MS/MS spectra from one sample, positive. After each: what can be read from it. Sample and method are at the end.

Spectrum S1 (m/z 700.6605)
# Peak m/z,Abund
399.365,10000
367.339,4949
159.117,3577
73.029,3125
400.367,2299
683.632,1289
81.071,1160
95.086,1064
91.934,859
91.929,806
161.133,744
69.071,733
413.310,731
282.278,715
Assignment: Ion C46H86NO3+, likely [M+NH4]+ of C46H82O3; structure open. Class: Steroids and steroid derivatives. Retention time: 1046 s.
Ranked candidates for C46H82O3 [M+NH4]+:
  CCCCCCCCCCCCCCCCCC(=O)OC1CCC2(C)C(=CC(OC)C3C2CCC2(C)C(C(C)CCCC(C)C)CCC32)C1 (in silico) (0.12)
  CC(C)CCCCCCCCCCCCCCCOC(=O)OC1CCC2(C)C(=CCC3C2CCC2(C)C(C(C)CCCC(C)C)CCC32)C1 (0.04)
  none of these (0.84)

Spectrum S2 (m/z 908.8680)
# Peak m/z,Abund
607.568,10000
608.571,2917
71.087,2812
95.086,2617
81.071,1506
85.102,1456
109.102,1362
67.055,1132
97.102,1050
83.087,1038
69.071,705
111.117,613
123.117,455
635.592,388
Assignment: [M+NH4]+ of TG 54:0, C57H110O6 (rule-based lipid annotation). Retention time: 1056 s.

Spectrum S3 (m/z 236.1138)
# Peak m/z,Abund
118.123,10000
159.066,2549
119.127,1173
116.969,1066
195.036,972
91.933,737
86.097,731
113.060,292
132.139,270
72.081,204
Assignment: The ion is C9H18NO6+. Retention time: 1093 s.

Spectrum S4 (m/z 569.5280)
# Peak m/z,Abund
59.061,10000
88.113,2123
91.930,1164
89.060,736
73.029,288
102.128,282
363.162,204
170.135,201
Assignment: The ion is C34H69N2O4+. Another ion of the same compound would help confirm this. Retention time: 1129 s.

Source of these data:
Species: Homo sapiens
Acquired on: Q-Exactive
Preparation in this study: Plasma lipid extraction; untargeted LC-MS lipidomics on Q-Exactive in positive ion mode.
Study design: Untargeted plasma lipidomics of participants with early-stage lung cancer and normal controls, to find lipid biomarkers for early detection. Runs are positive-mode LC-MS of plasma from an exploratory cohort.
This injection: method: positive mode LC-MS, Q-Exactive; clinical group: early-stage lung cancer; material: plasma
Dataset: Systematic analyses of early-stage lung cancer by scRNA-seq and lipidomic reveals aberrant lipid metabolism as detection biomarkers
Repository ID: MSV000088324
